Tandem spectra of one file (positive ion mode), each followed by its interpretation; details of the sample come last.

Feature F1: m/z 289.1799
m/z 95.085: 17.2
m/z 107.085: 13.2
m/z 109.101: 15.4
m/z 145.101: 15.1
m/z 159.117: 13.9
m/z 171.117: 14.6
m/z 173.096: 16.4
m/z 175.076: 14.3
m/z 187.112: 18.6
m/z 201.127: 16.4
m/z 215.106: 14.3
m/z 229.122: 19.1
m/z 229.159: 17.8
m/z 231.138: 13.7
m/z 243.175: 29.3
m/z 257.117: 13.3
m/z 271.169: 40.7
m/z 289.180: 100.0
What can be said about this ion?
Composition C18H25O3+; not identified further. (p = 1.00). Elutes at 576 s.
Peaks:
95.085 C7H11+
107.085 C8H11+
109.101 C8H13+
145.101 C11H13+
159.117 C12H15+
171.117 C13H15+
173.096 C12H13O+
175.076 C11H11O2+
187.112 C13H15O+
201.127 C14H17O+ (loss of C4H8O2)
215.106 C14H15O2+ (loss of C4H10O)
229.122 C15H17O2+ (loss of C3H8O)
229.159 C16H21O+ (loss of C2H4O2)
231.138 C15H19O2+ (loss of C3H6O)
243.175 C17H23O+ (loss of CH2O2)
271.169 C18H23O2+ (loss of H2O)
289.180 C18H25O3+ precursor

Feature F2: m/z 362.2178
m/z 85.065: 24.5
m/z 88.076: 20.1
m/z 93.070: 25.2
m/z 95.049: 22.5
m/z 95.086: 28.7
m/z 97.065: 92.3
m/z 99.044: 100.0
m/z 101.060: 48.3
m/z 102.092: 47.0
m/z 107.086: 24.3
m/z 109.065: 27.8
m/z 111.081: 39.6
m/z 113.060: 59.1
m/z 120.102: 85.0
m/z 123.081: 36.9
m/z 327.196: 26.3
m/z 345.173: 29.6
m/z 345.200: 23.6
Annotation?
Composition C17H32NO7+; not identified further. (p = 0.97). Elutes at 572 s.
Peaks:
85.065 C5H9O+
93.070 C7H9+
95.049 C6H7O+
95.086 C7H11+
97.065 C6H9O+
99.044 C5H7O2+
101.060 C5H9O2+
107.086 C8H11+
109.065 C7H9O+
111.081 C7H11O+
113.060 C6H9O2+

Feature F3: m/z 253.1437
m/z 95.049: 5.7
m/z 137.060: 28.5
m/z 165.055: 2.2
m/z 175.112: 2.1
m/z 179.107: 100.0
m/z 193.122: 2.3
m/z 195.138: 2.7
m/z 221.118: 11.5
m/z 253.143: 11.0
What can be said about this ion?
Likely formula C14H20O4 ([M+H]+, ion C14H21O4+). (p = 0.90). Elutes at 575 s.
Peaks:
95.049 C6H7O+
137.060 C8H9O2+
179.107 C11H15O2+ (loss of C3H6O2)
221.118 C13H17O3+ (loss of CH4O)
253.143 C14H21O4+ precursor

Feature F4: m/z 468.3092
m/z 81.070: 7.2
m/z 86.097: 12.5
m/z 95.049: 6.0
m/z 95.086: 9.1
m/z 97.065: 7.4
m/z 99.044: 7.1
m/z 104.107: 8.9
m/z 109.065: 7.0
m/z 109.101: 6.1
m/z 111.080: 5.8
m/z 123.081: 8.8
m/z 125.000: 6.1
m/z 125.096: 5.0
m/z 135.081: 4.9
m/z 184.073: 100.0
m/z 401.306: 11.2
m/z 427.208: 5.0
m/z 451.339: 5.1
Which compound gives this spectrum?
LPC 14:0, C22H46NO7P, [M+H]+; lysophosphatidylcholine by its class-specific fragments. Elutes at 577 s.
Peaks:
81.070 C6H9+
86.097 C5H12N+
95.049 C6H7O+
95.086 C7H11+
97.065 C6H9O+
99.044 C5H7O2+
104.107 C5H14NO+
109.065 C7H9O+
109.101 C8H13+
111.080 C7H11O+
125.000 C2H6O4P+
125.096 C8H13O+
135.081 C9H11O+
184.073 C5H15NO4P+

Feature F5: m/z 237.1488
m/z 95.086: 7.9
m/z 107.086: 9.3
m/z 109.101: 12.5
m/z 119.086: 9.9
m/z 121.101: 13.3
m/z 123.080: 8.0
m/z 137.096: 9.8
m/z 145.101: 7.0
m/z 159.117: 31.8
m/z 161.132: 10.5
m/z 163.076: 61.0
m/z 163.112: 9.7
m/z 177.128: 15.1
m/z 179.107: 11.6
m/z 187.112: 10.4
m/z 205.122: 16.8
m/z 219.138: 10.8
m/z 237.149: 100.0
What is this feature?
Composition C14H21O3+; not identified further. (p = 1.00). Elutes at 577 s.
Peaks:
95.086 C7H11+
107.086 C8H11+
109.101 C8H13+
119.086 C9H11+
121.101 C9H13+
137.096 C9H13O+
145.101 C11H13+ (loss of C3H8O3)
159.117 C12H15+ (loss of C2H6O3)
161.132 C12H17+ (loss of C2H4O3)
163.076 C10H11O2+ (loss of C4H10O)
163.112 C11H15O+ (loss of C3H6O2)
177.128 C12H17O+ (loss of C2H4O2)
179.107 C11H15O2+ (loss of C3H6O)
187.112 C13H15O+ (loss of CH6O2)
205.122 C13H17O2+ (loss of CH4O)
219.138 C14H19O2+ (loss of H2O)
237.149 C14H21O3+ precursor

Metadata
Source given for the study: environmental samples
Acquired on: Q Exactive
Extract: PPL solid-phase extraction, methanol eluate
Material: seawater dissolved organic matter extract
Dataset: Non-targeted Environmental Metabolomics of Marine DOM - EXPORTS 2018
Keywords: Metabolomics, DOM, Marine DOM, Phytoplankton
